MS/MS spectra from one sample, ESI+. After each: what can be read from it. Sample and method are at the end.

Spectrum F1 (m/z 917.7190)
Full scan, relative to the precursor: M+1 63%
top, 50-100%: 917.719 [C57H98NaO7+ (precursor)]
mid, 4-15%: 67.055 [C5H7+]; 81.070 [C6H9+]; 95.086 [C7H11+]; 637.481
low, 0-4%: 69.071 [C5H9+]; 79.055 [C6H7+]; 83.086 [C6H11+]; 91.055 [C7H7+]; 93.070 [C7H9+]; 95.050 [C6H7O+]; 97.102 [C7H13+]; 101.964; 101.972; 105.070 [C8H9+]; 107.086 [C8H11+]; 109.102 [C8H13+]; 119.085 [C9H11+]; 121.101 [C9H13+]; 123.117 [C9H15+]; 131.086 [C10H11+]; 133.101 [C10H13+]; 135.118 [C10H15+]; 147.118 [C11H15+]; 149.133 [C11H17+]; 300.979; 319.223; 621.483; 639.478
Interpretation: Best ion formula, uncertain: C57H98NaO7+. It comes off at 653 s. CE 40.

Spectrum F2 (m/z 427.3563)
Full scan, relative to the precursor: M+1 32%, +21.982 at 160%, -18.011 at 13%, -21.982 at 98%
top, 50-100%: 97.065 [C6H9O+]; 109.065 [C7H9O+]; 427.360 [C29H47O2+ (precursor)]
high, 15-50%: 81.070 [C6H9+]; 95.086 [C7H11+]
mid, 4-15%: 55.055 [C4H7+]; 69.071 [C5H9+]; 79.055 [C6H7+]; 83.050 [C5H7O+]; 83.086 [C6H11+]; 93.070 [C7H9+]; 105.070 [C8H9+]; 107.086 [C8H11+]; 109.102 [C8H13+]; 110.068; 119.085 [C9H11+]; 121.102 [C9H13+]; 123.081 [C8H11O+]; 123.117 [C9H15+]; 131.086 [C10H11+]; 133.101 [C10H13+]; 135.117 [C10H15+]; 137.132 [C10H17+]; 145.101 [C11H13+]; 147.117 [C11H15+]; 149.132 [C11H17+]; 159.117 [C12H15+]; 161.030; 161.133 [C12H17+]; 173.133 [C13H17+]; 271.206 [C19H27O+]; 300.950; 409.347 [C29H45O+ (loss of H2O)]
low, 0-4%: 67.055; 91.055 [C7H7+]; 155.143
Interpretation: The ion is C29H47O2+. Likely class: Steroids and steroid derivatives. (p = 1.00). It comes off at 652 s. CE 40.

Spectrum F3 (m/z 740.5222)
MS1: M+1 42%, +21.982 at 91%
top, 50-100%: 433.232; 599.503 [C39H67O4+]
high, 15-50%: 67.055 [C5H7+]; 81.070 [C6H9+]; 95.086 [C7H11+]; 216.151; 306.279 [C20H36NO+]; 313.274 [C19H37O3+]; 434.236
mid, 4-15%: 55.055 [C4H7+]; 57.071 [C4H9+]; 69.071 [C5H9+]; 71.086 [C5H11+]; 79.055 [C6H7+]; 83.086 [C6H11+]; 91.054 [C7H7+]; 93.070 [C7H9+]; 105.070 [C8H9+]; 107.086 [C8H11+]; 109.102 [C8H13+]; 120.966; 121.101 [C9H13+]; 195.003; 236.149 [C10H22NO5+]; 263.237 [C18H31O+]; 300.980; 314.276; 337.273; 415.225 [C21H36O6P+]; 435.240; 599.394; 600.507
low, 0-4%: 97.101; 123.116; 133.101; 428.253
Interpretation: Lipid: PE 36:4 (C41H74NO8P, [M+H]+). Only the total of carbons and double bonds is known. It comes off at 652 s. CE 40.

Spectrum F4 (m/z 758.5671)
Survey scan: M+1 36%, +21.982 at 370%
top, 50-100%: 184.073 [C5H15NO4P+]
high, 15-50%: 86.097 [C5H12N+]; 125.000 [C2H6O4P+]
low, 0-4%: 60.082; 437.204; 671.525
Interpretation: Lipid: PC 34:2 (C42H80NO8P, [M+H]+). It comes off at 652 s. CE 40.

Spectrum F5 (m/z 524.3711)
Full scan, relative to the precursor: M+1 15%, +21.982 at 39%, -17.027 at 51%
top, 50-100%: 104.107 [C5H14NO+]; 184.073 [C5H15NO4P+]; 524.372 [C26H55NO7P+ (precursor)]
high, 15-50%: 86.097 [C5H12N+]; 125.000 [C2H6O4P+]
mid, 4-15%: 60.081 [C3H10N+]; 506.357
low, 0-4%: 57.071; 71.073; 71.086; 98.985; 300.932; 300.984
Interpretation: [M+H]+ of LPC 18:0, C26H54NO7P (rule-based lipid annotation). It comes off at 654 s. CE 40.

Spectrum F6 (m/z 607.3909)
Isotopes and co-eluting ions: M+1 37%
top, 50-100%: 327.078 [C18H16O4P+]; 383.141 [C22H24O4P+]; 439.203 [C26H32O4P+]; 495.266 [C30H40O4P+]; 551.328 [C34H48O4P+ (loss of C4H8)]
high, 15-50%: 57.071; 607.386 [C38H56O4P+ (precursor)]
mid, 4-15%: 91.055 [C7H7+]; 147.117 [C11H15+]; 233.036 [C12H10O3P+]; 251.047 [C12H12O4P+]; 328.082; 384.143; 440.206; 496.269; 552.331
low, 0-4%: 55.028; 153.070; 300.950
Interpretation: C38H56O4P+; most likely C38H55O4P as [M+H]+. No structure assigned. Likely class: Organic phosphoric acids and derivatives. (p = 0.96). It comes off at 653 s. CE 40.
Ranked candidates for C38H55O4P [M+H]+: 15% CC(C)(C)c1ccc(OP(=O)(Oc2ccc(C(C)(C)C)cc2C(C)(C)C)Oc2ccc(C(C)(C)C)cc2C(C)(C)C)cc1 (in silico) | 14% (2-tert-butylphenyl) bis(2,4-ditert-butylphenyl) phosphate, CC(C)(C)c1ccc(OP(=O)(Oc2ccccc2C(C)(C)C)Oc2ccc(C(C)(C)C)cc2C(C)(C)C)c(C(C)(C)C)c1 | 71% something else

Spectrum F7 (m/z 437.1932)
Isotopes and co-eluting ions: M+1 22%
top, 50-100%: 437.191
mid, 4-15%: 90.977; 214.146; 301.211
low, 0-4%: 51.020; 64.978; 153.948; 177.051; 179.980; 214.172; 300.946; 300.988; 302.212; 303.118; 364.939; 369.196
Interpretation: No confident match or formula. It comes off at 654 s. CE 40.

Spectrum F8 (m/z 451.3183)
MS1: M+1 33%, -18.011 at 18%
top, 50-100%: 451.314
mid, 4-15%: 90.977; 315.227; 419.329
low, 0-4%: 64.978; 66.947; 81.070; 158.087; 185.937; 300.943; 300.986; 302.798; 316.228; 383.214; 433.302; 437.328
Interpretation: Unknown. It comes off at 654 s. CE 40.

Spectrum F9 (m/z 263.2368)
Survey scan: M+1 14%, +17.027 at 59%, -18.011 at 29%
top, 50-100%: 263.237 [C18H31O+ (precursor)]
high, 15-50%: 64.978; 67.055 [C5H7+]; 81.070 [C6H9+]; 95.086 [C7H11+]; 109.102 [C8H13+]; 245.226 [C18H29+ (loss of H2O)]
mid, 4-15%: 55.055 [C4H7+]; 57.071 [C4H9+]; 69.071 [C5H9+]; 79.055 [C6H7+]; 83.086 [C6H11+]; 84.960; 90.977; 91.055 [C7H7+]; 93.070 [C7H9+]; 97.065 [C6H9O+]; 97.101 [C7H13+]; 105.070 [C8H9+]; 107.086 [C8H11+]; 119.086 [C9H11+]; 121.101 [C9H13+]; 123.080 [C8H11O+]; 123.117 [C9H15+]; 133.101 [C10H13+]; 135.117 [C10H15+]; 137.132 [C10H17+]; 147.117 [C11H15+]; 149.132 [C11H17+]; 161.132 [C12H17+]; 163.148 [C12H19+]; 175.148 [C13H19+ (loss of C5H12O)]; 194.935
low, 0-4%: 111.080 [C7H11O+]; 137.096 [C9H13O+]; 234.960
Interpretation: The ion is C18H31O+. Likely class: Fatty Acyls. (p = 1.00). It comes off at 653 s. CE 40.

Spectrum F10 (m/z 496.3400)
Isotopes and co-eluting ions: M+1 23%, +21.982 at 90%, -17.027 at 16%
top, 50-100%: 104.107 [C5H14NO+]; 184.073 [C5H15NO4P+]; 327.078; 328.081; 440.207
high, 15-50%: 57.071 [C4H9+]; 86.097 [C5H12N+]; 125.000 [C2H6O4P+]; 383.140; 384.144; 496.337 [C24H51NO7P+ (precursor)]
mid, 4-15%: 58.074; 60.081 [C3H10N+]; 91.055 [C7H7+]; 153.069; 154.073; 213.748; 213.789; 233.037; 234.039; 251.047; 252.051; 439.204; 478.328
low, 0-4%: 71.073; 90.977; 98.984; 152.062; 156.954; 229.098; 292.929; 329.084; 441.210
Interpretation: [M+H]+ of LPC 16:0, C24H50NO7P (rule-based lipid annotation). It comes off at 655 s. CE 40.

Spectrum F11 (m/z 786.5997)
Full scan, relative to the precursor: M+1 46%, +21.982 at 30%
top, 50-100%: 184.073 [C5H15NO4P+]
high, 15-50%: 86.097 [C5H12N+]; 125.000 [C2H6O4P+]
low, 0-4%: 60.082; 71.074; 98.985; 185.077; 786.608 [C44H85NO8P+ (precursor)]
Interpretation: PC 36:2, C44H84NO8P, [M+H]+; phosphatidylcholine by its class-specific fragments. It comes off at 655 s. CE 40.

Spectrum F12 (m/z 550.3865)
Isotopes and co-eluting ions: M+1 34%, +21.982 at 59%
top, 50-100%: 104.107 [C5H14NO+]; 184.073 [C5H15NO4P+]; 327.078; 495.266
high, 15-50%: 57.071 [C4H9+]; 86.097 [C5H12N+]; 125.000 [C2H6O4P+]; 383.140; 439.203; 550.386 [C28H57NO7P+ (precursor)]
mid, 4-15%: 60.081 [C3H10N+]; 233.036; 251.047; 300.979; 532.374
low, 0-4%: 55.027; 69.070; 71.074; 90.977; 91.054; 98.984; 147.116; 153.070
Interpretation: LPC 20:1, C28H56NO7P, [M+H]+; lysophosphatidylcholine by its class-specific fragments. The chain is known only by its carbons and double bonds. It comes off at 653 s. CE 40.

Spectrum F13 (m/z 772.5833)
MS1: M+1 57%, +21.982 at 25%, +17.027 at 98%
top, 50-100%: 184.073 [C5H15NO4P+]
high, 15-50%: 86.097 [C5H12N+]; 125.000 [C2H6O4P+]
mid, 4-15%: 772.580 [C43H83NO8P+ (precursor)]
low, 0-4%: 60.082; 98.984; 185.077; 216.936
Interpretation: The ion is C43H83NO8P+. Likely class: Glycerophospholipids. (p = 0.99). It comes off at 657 s. CE 40.

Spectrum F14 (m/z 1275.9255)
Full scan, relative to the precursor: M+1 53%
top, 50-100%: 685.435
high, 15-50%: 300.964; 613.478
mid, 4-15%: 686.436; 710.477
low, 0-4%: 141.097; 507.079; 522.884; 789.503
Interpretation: Not annotated. It comes off at 657 s. CE 40.

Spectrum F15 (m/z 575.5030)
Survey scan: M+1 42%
top, 50-100%: 575.502 [C37H67O4+ (precursor)]
high, 15-50%: 57.071 [C4H9+]; 67.055 [C5H7+]; 81.070 [C6H9+]; 95.086 [C7H11+]
mid, 4-15%: 55.055 [C4H7+]; 69.070 [C5H9+]; 71.086 [C5H11+]; 79.055 [C6H7+]; 83.086 [C6H11+]; 85.102 [C6H13+]; 91.055 [C7H7+]; 93.070 [C7H9+]; 97.102 [C7H13+]; 107.086 [C8H11+]; 109.101 [C8H13+]; 123.117 [C9H15+]; 239.237 [C16H31O+]; 263.236 [C18H31O+]; 300.964
low, 0-4%: 63.942; 63.946; 65.039; 105.070 [C8H9+]; 119.085 [C9H11+]; 121.101 [C9H13+]; 133.101 [C10H13+]; 135.117 [C10H15+]; 137.132 [C10H17+]; 147.117 [C11H15+]; 149.132 [C11H17+]; 151.148; 161.133 [C12H17+]; 245.227 [C18H29+]; 313.274 [C19H37O3+]; 319.264 [C21H35O2+]
Interpretation: The ion is C37H67O4+. Likely class: Glycerolipids. (p = 1.00). It comes off at 653 s. CE 40.

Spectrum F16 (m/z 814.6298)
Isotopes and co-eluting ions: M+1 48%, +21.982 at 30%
top, 50-100%: 184.073 [C5H15NO4P+]
high, 15-50%: 86.097 [C5H12N+]; 125.000 [C2H6O4P+]
mid, 4-15%: 60.081 [C3H10N+]
low, 0-4%: 71.074; 98.985; 104.107; 185.077
Interpretation: phosphatidylcholine; PC 38:2; C46H88NO8P; [M+H]+. It comes off at 659 s. CE 40.

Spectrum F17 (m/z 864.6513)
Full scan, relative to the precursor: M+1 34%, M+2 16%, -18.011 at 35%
top, 50-100%: 864.653 [C50H91NO8P+ (precursor)]
mid, 4-15%: 300.981
low, 0-4%: 67.055 [C5H7+]; 86.097 [C5H12N+]; 95.086 [C7H11+]; 96.068; 96.075; 117.894; 123.151; 184.074 [C5H15NO4P+]; 207.999; 300.940; 324.735; 473.108; 500.320; 709.365; 782.392
Interpretation: [M+H]+ of PC 42:5, C50H90NO8P (rule-based lipid annotation). It comes off at 655 s. CE 40.

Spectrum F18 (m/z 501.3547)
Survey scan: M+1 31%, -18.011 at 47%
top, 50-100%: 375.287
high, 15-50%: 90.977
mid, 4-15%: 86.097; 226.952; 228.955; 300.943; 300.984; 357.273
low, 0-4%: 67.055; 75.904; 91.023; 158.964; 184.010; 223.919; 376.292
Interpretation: No annotation. It comes off at 656 s. CE 40.

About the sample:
Species: Triticum aestivum
Mass spectrometer: Thermo Q Exactive HF-X Orbitrap
Run details: method: positive polarity, C18; strain: Zhoumai 22; extract: 80% methanol; material: grain; sample source: wheat grains; chromatography: Reversed phase; Thermo Hypersil GOLD C18 (100 x 2.1mm, 1.9um)
Data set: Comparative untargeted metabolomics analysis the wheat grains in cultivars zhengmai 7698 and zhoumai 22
